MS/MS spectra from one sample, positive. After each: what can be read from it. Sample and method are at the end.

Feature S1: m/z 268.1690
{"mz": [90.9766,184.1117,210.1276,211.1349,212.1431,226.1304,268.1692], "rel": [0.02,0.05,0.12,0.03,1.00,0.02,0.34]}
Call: Peaks explained: 212.1431 C15H18N+, 210.1276 C15H16N+, 184.1117 C13H14N+. The ion is C18H22NO+. Eluted at 333 s.

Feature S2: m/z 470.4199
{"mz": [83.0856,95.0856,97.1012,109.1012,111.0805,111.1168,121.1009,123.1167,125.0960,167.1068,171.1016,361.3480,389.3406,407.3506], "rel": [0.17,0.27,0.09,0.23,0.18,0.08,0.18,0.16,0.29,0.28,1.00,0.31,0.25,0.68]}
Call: Fragments: 407.3506 C26H47O3+, 171.1016 C9H15O3+. C28H56NO4+; most likely C28H52O4 as [M+NH4]+. No structure assigned. Eluted at 432 s.

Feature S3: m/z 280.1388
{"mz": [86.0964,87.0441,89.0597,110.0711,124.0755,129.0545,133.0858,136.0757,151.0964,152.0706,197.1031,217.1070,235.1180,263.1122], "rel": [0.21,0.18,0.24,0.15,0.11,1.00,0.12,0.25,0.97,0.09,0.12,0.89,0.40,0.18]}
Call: Fragments: 217.1070 C10H17O5+, 151.0964 C6H15O4+, 129.0545 C6H9O3+. Best ion formula, uncertain: C11H22NO7+. Eluted at 87 s.

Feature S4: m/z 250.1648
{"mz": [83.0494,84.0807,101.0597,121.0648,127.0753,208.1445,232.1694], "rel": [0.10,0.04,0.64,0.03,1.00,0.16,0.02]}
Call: Main product ions: 127.0753 C7H11O2+, 101.0597 C5H9O2+. The ion is C11H24NO5+. Eluted at 150 s.

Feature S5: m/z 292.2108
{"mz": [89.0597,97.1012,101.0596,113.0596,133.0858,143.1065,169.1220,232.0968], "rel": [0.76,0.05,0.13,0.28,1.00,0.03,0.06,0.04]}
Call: Assigned ions: 133.0858 C6H13O3+, 113.0596 C6H9O2+, 89.0597 C4H9O2+. Best ion formula, uncertain: C14H30NO5+. Eluted at 215 s.

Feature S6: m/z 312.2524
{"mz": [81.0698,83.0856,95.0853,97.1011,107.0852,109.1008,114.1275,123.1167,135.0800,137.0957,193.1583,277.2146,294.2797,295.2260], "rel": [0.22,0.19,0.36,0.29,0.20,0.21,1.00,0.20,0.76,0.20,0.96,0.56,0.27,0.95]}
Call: Fragments: 295.2260 C18H31O3+, 193.1583 C13H21O+, 135.0800 C9H11O+. The ion is C18H34NO3+. Eluted at 335 s.

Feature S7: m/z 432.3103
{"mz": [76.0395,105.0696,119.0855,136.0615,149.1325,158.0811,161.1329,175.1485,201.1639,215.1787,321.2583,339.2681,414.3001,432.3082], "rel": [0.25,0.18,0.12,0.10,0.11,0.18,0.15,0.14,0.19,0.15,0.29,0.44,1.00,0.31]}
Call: Fragment formulas: 414.3001 C26H40NO3+, 339.2681 C24H35O+. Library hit: Glycoursodeoxycholic acid; C26H43NO5; [M+H-H2O]+; CC(CCC(=O)NCC(=O)O)C1CCC2C3C(O)CC4CC(O)CCC4(C)C3CCC12C. Class: Steroids and steroid derivatives. Eluted at 243 s.

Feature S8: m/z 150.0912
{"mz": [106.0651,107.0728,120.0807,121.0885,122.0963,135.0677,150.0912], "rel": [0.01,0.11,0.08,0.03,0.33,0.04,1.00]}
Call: Neutral losses: CO (carbon monoxide) to 122.0963, CH2O (formaldehyde) to 120.0807. Putatively 4-(Dimethylamino)benzaldehyde (C9H11NO, [M+H]+): CN(C)c1ccc(C=O)cc1 Could also be N-(2,4-Dimethylphenyl)formamide (Cc1ccc(NC=O)c(C)c1). Eluted at 181 s.

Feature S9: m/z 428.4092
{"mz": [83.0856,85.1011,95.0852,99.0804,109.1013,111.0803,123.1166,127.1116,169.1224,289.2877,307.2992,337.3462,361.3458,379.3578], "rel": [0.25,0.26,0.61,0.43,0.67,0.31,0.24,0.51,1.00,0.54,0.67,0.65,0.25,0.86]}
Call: C26H54NO3+; most likely C26H50O3 as [M+NH4]+. No structure assigned. Eluted at 448 s.

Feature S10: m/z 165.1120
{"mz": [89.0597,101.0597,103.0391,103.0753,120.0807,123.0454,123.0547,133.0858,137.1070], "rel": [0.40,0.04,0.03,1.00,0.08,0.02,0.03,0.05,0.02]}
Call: Fragments: 133.0858 C6H13O3+, 103.0753 C5H11O2+, 89.0597 C4H9O2+. The ion is C7H17O4+. Class: Organooxygen compounds. Eluted at 38 s.

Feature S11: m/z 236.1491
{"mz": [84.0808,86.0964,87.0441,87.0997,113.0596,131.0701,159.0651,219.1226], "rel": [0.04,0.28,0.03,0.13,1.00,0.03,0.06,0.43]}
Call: Fragment formulas: 219.1226 C10H19O5+, 159.0651 C7H11O4+, 113.0596 C6H9O2+. The ion is C10H22NO5+. Eluted at 121 s.

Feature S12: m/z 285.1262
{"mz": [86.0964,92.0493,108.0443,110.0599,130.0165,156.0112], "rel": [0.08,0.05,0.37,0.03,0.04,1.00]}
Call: C13H21N2O3S+; most likely C13H20N2O3S as [M+H]+. No structure assigned. Class: Benzene and substituted derivatives. Eluted at 132 s.

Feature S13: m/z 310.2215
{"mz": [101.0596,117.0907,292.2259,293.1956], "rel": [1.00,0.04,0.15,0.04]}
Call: Fragments: 293.1956 C14H29O6+, 101.0596 C5H9O2+. C14H32NO6+; most likely C14H28O6 as [M+NH4]+. No structure assigned. Eluted at 181 s.

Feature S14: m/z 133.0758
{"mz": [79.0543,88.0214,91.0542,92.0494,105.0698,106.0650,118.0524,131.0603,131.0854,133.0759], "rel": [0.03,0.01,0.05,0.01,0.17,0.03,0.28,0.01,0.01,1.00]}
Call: Assigned ions: 106.0650 C7H8N+, 91.0542 C7H7+. C8H9N2+; most likely C8H8N2 as [M+H]+. No structure assigned. Eluted at 175 s.
Chance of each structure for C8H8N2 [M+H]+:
  5-Methylbenzimidazole, Cc1ccc2nc[nH]c2c1, p=0.30
  5-Methyl-5H-cyclopenta[b]pyrazine, CC1C=Cc2nccnc21, p=0.27
  none of these, p=0.43

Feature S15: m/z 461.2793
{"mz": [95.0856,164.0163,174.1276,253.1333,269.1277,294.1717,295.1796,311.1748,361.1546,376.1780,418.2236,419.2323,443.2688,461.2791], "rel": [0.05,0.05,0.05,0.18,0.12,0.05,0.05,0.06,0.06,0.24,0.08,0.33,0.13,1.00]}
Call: Assigned ions: 443.2688 C29H35N2O2+, 419.2323 C26H31N2O3+, 253.1333 C16H17N2O+. The ion is C29H37N2O3+. Eluted at 313 s.

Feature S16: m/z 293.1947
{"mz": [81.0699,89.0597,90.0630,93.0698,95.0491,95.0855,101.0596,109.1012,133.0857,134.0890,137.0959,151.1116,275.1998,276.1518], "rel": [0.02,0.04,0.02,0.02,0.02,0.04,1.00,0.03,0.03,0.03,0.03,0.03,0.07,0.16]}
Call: Assigned ions: 101.0596 C5H9O2+, 95.0855 C7H11+, 89.0597 C4H9O2+. C14H29O6+; most likely C14H28O6 as [M+H]+. No structure assigned. Eluted at 180 s.

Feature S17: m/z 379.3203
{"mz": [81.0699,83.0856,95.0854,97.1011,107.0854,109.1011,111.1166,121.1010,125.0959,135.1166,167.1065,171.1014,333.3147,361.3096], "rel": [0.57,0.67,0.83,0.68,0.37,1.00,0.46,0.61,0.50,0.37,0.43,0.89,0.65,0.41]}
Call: Assigned ions: 171.1014 C9H15O3+, 109.1011 C8H13+. The ion is C24H43O3+. Eluted at 404 s.

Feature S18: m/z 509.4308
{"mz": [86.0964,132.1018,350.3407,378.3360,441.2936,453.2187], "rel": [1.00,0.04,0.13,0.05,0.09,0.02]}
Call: Main product ions: 350.3407 C23H44NO+, 86.0964 C5H12N+. C30H57N2O4+; most likely C30H56N2O4 as [M+H]+. No structure assigned. Class: Carboxylic acids and derivatives. Eluted at 411 s.

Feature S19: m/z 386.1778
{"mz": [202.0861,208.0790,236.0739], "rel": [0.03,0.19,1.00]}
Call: The ion is C16H29NNaO8+. Another ion of the same compound would help confirm this. Eluted at 254 s.

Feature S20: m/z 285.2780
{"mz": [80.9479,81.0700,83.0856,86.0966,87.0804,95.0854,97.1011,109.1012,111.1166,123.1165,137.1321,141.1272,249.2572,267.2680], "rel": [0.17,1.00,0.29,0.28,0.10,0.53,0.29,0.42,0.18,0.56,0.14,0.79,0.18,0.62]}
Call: Peaks explained: 267.2680 C18H35O+, 141.1272 C9H17O+, 123.1165 C9H15+, 81.0700 C6H9+. Formula C18H36O2 ([M+H]+), rings plus double bonds: 1. No structure assigned. Eluted at 363 s.

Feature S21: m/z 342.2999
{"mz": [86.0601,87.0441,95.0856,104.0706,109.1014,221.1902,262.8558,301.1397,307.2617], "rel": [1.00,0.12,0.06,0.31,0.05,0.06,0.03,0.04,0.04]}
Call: Fragment formulas: 104.0706 C4H10NO2+, 87.0441 C4H7O2+, 86.0601 C4H8NO+. C20H39NO3, seen as [M+H]+. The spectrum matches GABA-C16:0, CCCCCCCCCCCCCCCC(=O)NCCCC(=O)O (MSI level 2). Alternative with the same formula: N-Stearoylglycine. Eluted at 359 s.

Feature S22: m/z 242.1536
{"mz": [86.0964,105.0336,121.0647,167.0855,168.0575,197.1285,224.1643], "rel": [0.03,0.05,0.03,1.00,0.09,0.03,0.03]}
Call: Assigned ions: 167.0855 C13H11+, 105.0336 C7H5O+. The ion is best explained as C16H20NO+. Eluted at 176 s.

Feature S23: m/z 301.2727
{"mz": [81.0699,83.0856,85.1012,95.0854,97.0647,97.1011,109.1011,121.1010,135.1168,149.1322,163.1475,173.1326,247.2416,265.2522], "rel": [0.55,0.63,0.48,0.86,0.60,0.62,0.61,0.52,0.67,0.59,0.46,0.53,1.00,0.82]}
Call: Fragments: 265.2522 C18H33O+, 247.2416 C18H31+, 95.0854 C7H11+. C18H37O3+; most likely C18H36O3 as [M+H]+. No structure assigned. Class: Fatty Acyls. Eluted at 340 s.

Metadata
Organism or sample type: Homo sapiens
MS platform: Q Exactive
Clinical group: no disease reported
Extract: methanol-water (1:1)
Material: tooth powder
Method: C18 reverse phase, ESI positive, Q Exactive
Dataset: phase2 1000 teeth
Keywords: Teeth, Stains
Accession: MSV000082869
